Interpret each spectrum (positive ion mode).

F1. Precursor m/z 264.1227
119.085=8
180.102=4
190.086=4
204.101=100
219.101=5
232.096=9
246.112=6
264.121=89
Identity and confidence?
Composition C14H18NO4+; not identified further. tR 291 s.
Peak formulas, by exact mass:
- 119.085 C9H11+ loss of C5H7NO4
- 190.086 C11H12NO2+ loss of C3H6O2
- 204.101 C12H14NO2+ loss of C2H4O2
- 219.101 C13H15O3+ loss of CH3NO
- 232.096 C13H14NO3+ loss of CH4O
- 246.112 C14H16NO3+ loss of H2O
- 264.121 C14H18NO4+ (precursor)

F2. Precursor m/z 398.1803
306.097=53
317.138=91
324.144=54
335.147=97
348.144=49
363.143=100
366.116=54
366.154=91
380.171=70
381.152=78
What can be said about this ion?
Composition C19H28NO8+; not identified further. tR 293 s.
Peak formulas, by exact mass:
- 317.138 C18H21O5+ loss of CH7NO3
- 335.147 C18H23O6+ loss of CH5NO2
- 348.144 C18H22NO6+ loss of CH6O2
- 363.143 C19H23O7+ loss of H2O + NH3
- 381.152 C19H25O8+ loss of NH3

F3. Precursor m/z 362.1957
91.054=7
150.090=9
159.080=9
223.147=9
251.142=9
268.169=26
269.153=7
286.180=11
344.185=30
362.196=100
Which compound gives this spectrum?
C20H28NO5+; most likely C20H27NO5 as [M+H]+. No structure assigned. tR 316 s.
Peak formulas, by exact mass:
- 91.054 C7H7+
- 150.090 C9H12NO+
- 159.080 C11H11O+
- 223.147 C17H19+ loss of C3H9NO5
- 251.142 C18H19O+ loss of C2H9NO4
- 268.169 C18H22NO+ loss of C2H6O4
- 269.153 C18H21O2+ loss of C2H7NO3
- 286.180 C18H24NO2+ loss of C2H4O3
- 344.185 C20H26NO4+ loss of H2O
- 362.196 C20H28NO5+ (precursor)

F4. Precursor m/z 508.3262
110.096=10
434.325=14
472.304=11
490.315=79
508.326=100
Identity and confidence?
Composition C28H46NO7+; not identified further. tR 334 s.
Peak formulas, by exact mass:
- 110.096 C7H12N+
- 434.325 C26H44NO4+ loss of C2H2O3
- 472.304 C28H42NO5+ loss of 2 H2O
- 490.315 C28H44NO6+ loss of H2O
- 508.326 C28H46NO7+ (precursor)

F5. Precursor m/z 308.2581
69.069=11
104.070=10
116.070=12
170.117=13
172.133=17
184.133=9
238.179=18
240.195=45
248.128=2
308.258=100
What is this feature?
Composition C19H34NO2+; not identified further. tR 367 s.
Peak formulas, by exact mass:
- 69.069 C5H9+
- 104.070 C4H10NO2+
- 116.070 C5H10NO2+ loss of C14H24
- 170.117 C9H16NO2+ loss of C10H18
- 172.133 C9H18NO2+ loss of C10H16
- 184.133 C10H18NO2+ loss of C9H16
- 238.179 C14H24NO2+ loss of C5H10
- 240.195 C14H26NO2+ loss of C5H8
- 308.258 C19H34NO2+ (precursor)

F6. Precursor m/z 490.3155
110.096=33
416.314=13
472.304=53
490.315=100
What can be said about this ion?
Composition C28H44NO6+; not identified further. tR 372 s.
Peak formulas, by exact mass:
- 110.096 C7H12N+
- 416.314 C26H42NO3+ loss of C2H2O3
- 472.304 C28H42NO5+ loss of H2O
- 490.315 C28H44NO6+ (precursor)
Candidates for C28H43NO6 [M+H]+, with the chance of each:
- Borrelidin, CC1CC(C)CC(C)C(O)C(C#N)=CC=CCC(C2CCCC2C(=O)O)OC(=O)CC(O)C(C)C1, p=14%
- something else, p=86%

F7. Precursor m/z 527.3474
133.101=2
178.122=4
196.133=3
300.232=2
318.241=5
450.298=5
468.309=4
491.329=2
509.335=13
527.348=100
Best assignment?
Composition C31H47N2O5+; not identified further. tR 374 s.
Peak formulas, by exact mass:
- 133.101 C10H13+
- 178.122 C11H16NO+
- 318.241 C20H32NO2+
- 450.298 C29H40NO3+ loss of C2H7NO2
- 468.309 C29H42NO4+ loss of C2H5NO
- 509.335 C31H45N2O4+ loss of H2O
- 527.348 C31H47N2O5+ (precursor)

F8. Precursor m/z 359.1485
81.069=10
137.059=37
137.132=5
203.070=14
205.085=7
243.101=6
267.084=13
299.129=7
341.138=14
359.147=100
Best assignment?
Composition C20H23O6+; not identified further. tR 396 s.
Peak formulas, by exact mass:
- 81.069 C6H9+
- 137.059 C8H9O2+
- 137.132 C10H17+
- 203.070 C12H11O3+ loss of C8H12O3
- 205.085 C12H13O3+ loss of C8H10O3
- 243.101 C15H15O3+ loss of C5H8O3
- 341.138 C20H21O5+ loss of H2O
- 359.147 C20H23O6+ (precursor)

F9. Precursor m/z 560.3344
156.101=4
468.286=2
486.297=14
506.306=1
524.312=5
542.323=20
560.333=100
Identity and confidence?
Best formula C28H50NO8P as [M+H]+; not identified further. tR 411 s.
Peak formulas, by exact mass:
- 156.101 C8H14NO2+
- 468.286 C25H43NO5P+ loss of C3H8O3
- 486.297 C25H45NO6P+ loss of C3H6O2
- 524.312 C28H47NO6P+ loss of 2 H2O
- 542.323 C28H49NO7P+ loss of H2O
- 560.333 C28H51NO8P+ (precursor)

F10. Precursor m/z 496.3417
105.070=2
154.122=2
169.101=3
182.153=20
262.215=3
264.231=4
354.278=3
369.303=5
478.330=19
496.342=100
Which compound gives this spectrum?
Composition C31H46NO4+; not identified further. tR 423 s.
Peak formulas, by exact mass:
- 105.070 C8H9+
- 154.122 C9H16NO+
- 169.101 C13H13+
- 182.153 C11H20NO+
- 262.215 C17H28NO+
- 264.231 C17H30NO+
- 354.278 C24H36NO+ loss of C7H10O3
- 478.330 C31H44NO3+ loss of H2O
- 496.342 C31H46NO4+ (precursor)

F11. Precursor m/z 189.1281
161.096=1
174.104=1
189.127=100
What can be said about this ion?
Composition C13H17O+; not identified further. tR 427 s.
Peak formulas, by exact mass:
- 161.096 C11H13O+ loss of C2H4
- 174.104 C12H14O+•
- 189.127 C13H17O+ (precursor)

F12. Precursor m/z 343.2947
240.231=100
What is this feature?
Composition C19H39N2O3+; not identified further. Class: Carboxylic acids and derivatives. tR 458 s.
Peak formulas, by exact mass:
- 240.231 C15H30NO+ loss of C4H9NO2

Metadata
Source given for the study: environmental samples
Instrument: LTQ Orbitrap Elite
Study design: Marine dissolved organic matter was collected from a pier over a diel cycle in 2022 and profiled by non-targeted LC-MS/MS in positive mode.
Run details: setting: coastal pier, diel sampling; extract: PPL solid-phase extraction; material: seawater dissolved organic matter; method: positive mode DDA LC-MS/MS, LTQ Orbitrap Elite
Study: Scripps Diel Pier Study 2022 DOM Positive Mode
